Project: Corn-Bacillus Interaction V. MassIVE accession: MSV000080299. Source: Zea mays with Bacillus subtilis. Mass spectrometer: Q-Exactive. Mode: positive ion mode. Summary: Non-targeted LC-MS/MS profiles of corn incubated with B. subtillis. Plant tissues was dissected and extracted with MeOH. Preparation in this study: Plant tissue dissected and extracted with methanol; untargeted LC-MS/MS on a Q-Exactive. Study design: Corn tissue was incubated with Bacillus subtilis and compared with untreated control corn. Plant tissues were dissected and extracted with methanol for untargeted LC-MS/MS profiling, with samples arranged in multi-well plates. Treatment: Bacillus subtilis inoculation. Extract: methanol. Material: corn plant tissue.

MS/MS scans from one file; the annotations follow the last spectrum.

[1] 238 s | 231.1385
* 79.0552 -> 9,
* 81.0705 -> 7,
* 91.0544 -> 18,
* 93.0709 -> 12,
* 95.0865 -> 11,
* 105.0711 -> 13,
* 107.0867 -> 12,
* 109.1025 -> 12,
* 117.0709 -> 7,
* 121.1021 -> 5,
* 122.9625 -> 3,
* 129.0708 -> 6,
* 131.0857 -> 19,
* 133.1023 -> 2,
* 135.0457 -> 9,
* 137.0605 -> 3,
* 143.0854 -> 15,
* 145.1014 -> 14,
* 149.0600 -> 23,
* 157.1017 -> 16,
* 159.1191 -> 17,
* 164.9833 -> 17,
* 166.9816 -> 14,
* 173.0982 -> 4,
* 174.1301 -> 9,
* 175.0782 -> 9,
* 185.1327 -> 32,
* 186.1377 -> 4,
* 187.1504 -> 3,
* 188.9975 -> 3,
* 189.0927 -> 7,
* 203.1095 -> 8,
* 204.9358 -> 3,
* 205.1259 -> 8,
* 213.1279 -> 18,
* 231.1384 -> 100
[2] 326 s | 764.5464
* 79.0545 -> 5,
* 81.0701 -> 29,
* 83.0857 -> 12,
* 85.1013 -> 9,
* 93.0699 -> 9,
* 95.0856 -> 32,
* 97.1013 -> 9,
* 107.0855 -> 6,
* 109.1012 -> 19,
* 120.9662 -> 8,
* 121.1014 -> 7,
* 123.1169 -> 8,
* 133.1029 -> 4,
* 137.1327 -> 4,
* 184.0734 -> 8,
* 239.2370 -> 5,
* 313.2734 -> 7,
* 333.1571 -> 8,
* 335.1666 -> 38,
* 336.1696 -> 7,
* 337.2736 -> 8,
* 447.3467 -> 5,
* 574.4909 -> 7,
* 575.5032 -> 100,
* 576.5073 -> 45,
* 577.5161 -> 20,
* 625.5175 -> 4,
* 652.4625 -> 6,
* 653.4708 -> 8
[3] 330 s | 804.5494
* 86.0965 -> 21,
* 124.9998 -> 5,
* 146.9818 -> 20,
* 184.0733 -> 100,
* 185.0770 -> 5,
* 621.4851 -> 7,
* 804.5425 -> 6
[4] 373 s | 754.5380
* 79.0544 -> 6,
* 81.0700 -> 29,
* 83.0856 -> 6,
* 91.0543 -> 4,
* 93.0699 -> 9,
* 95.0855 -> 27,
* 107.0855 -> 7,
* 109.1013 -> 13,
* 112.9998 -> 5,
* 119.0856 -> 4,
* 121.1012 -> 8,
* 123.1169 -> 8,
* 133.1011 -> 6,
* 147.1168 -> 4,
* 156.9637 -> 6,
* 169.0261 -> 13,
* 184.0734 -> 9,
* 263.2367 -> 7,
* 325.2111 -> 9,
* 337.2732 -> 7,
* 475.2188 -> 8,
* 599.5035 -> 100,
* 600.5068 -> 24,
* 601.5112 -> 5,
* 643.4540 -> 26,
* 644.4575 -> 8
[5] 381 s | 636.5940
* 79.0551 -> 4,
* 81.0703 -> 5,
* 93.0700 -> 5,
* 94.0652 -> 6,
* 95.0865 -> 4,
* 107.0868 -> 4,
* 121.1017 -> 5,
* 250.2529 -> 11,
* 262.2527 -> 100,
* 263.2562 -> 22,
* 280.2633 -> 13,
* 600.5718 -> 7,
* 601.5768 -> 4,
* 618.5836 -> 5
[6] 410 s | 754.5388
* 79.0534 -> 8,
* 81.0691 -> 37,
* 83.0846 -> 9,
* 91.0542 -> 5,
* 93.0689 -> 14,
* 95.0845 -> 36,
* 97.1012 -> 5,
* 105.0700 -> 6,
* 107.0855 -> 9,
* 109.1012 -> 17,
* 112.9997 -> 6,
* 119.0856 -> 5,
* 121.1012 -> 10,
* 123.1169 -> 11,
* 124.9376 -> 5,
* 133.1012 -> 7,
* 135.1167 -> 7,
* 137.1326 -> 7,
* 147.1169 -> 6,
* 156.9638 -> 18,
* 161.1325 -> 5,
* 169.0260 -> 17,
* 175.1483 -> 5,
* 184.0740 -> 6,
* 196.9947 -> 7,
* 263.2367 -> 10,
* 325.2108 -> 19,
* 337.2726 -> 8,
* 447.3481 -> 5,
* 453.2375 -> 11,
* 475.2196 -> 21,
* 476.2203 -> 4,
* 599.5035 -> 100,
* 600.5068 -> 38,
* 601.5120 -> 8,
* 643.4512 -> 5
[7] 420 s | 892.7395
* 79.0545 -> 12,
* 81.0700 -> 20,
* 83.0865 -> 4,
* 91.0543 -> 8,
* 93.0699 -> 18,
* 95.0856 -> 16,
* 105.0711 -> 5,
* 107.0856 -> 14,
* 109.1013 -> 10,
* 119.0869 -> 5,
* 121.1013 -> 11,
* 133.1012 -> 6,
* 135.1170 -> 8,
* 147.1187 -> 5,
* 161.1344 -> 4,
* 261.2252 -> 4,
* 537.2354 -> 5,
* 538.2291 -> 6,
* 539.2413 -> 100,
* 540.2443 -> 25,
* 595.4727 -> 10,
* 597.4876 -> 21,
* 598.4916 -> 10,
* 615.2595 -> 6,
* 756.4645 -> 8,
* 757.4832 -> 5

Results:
1 (231.1385): The ion is C15H19O2+.
Peak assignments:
- 79.0552 C6H7+
- 81.0705 C6H9+
- 91.0544 C7H7+
- 93.0709 C7H9+
- 95.0865 C7H11+
- 117.0709 C9H9+
- 121.1021 C9H13+
- 129.0708 C10H9+
- 131.0857 C10H11+
- 137.0605 C8H9O2+ (loss of C7H10)
- 143.0854 C11H11+ (loss of C4H8O2)
- 145.1014 C11H13+ (loss of C4H6O2)
- 149.0600 C9H9O2+ (loss of C6H10)
- 157.1017 C12H13+ (loss of C3H6O2)
- 185.1327 C14H17+ (loss of CH2O2)
- 213.1279 C15H17O+ (loss of H2O)
- 231.1384 C15H19O2+ precursor
2 (764.5464): Ion formula probably C40H79NO10P+. Another ion of the same compound would help confirm this.
Peak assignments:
- 79.0545 C6H7+
- 81.0701 C6H9+
- 83.0857 C6H11+
- 85.1013 C6H13+
- 93.0699 C7H9+
- 95.0856 C7H11+
- 97.1013 C7H13+
- 107.0855 C8H11+
- 109.1012 C8H13+
- 121.1014 C9H13+
- 123.1169 C9H15+
- 137.1327 C10H17+
- 184.0734 C5H15NO4P+
- 239.2370 C16H31O+
- 313.2734 C19H37O3+
- 337.2736 C21H37O3+
- 575.5032 C37H67O4+
- 625.5175 C34H74O7P+
3 (804.5494): Lipid PC 38:7 (C46H78NO8P, [M+H]+); chains and positions are not fixed.
Peak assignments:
- 86.0965 C5H12N+
- 124.9998 C2H6O4P+
- 184.0733 C5H15NO4P+
4 (754.5380): The ion is C42H77NO8P+. Likely class: Glycerophospholipids. (p = 1.00).
Peak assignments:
- 79.0544 C6H7+
- 81.0700 C6H9+
- 83.0856 C6H11+
- 91.0543 C7H7+
- 93.0699 C7H9+
- 95.0855 C7H11+
- 107.0855 C8H11+
- 109.1013 C8H13+
- 112.9998 CH6O4P+
- 119.0856 C9H11+
- 121.1012 C9H13+
- 123.1169 C9H15+
- 133.1011 C10H13+
- 147.1168 C11H15+
- 169.0261 C4H10O5P+
- 184.0734 C5H15NO4P+
- 263.2367 C18H31O+
- 337.2732 C21H37O3+
- 599.5035 C39H67O4+
5 (636.5940): The ion is C40H78NO4+. (p = 1.00).
Peak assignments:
- 79.0551 C6H7+
- 81.0703 C6H9+
- 93.0700 C7H9+
- 94.0652 C6H8N+
- 95.0865 C7H11+
- 121.1017 C9H13+
- 250.2529 C17H32N+
- 262.2527 C18H32N+
- 280.2633 C18H34NO+
- 600.5718 C40H74NO2+ (loss of 2 H2O)
- 618.5836 C40H76NO3+ (loss of H2O)
6 (754.5388): The ion is C42H77NO8P+. Likely class: Glycerophospholipids.
Peak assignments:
- 79.0534 C6H7+
- 81.0691 C6H9+
- 83.0846 C6H11+
- 91.0542 C7H7+
- 97.1012 C7H13+
- 105.0700 C8H9+
- 107.0855 C8H11+
- 109.1012 C8H13+
- 112.9997 CH6O4P+
- 119.0856 C9H11+
- 121.1012 C9H13+
- 123.1169 C9H15+
- 133.1012 C10H13+
- 135.1167 C10H15+
- 137.1326 C10H17+
- 147.1169 C11H15+
- 161.1325 C12H17+
- 169.0260 C4H10O5P+
- 175.1483 C13H19+
- 184.0740 C5H15NO4P+
- 263.2367 C18H31O+
- 337.2726 C21H37O3+
- 447.3481 C28H47O4+
- 599.5035 C39H67O4+
- 643.4512 C39H64O5P+
7 (892.7395): [M+NH4]+ of TG 54:8, C57H94O6 (rule-based lipid annotation). Sum composition; the individual chains are not resolved.
Peak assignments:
- 79.0545 C6H7+
- 81.0700 C6H9+
- 83.0865 C6H11+
- 91.0543 C7H7+
- 93.0699 C7H9+
- 95.0856 C7H11+
- 107.0856 C8H11+
- 109.1013 C8H13+
- 121.1013 C9H13+
- 133.1012 C10H13+
- 135.1170 C10H15+
- 595.4727 C39H63O4+
- 597.4876 C39H65O4+
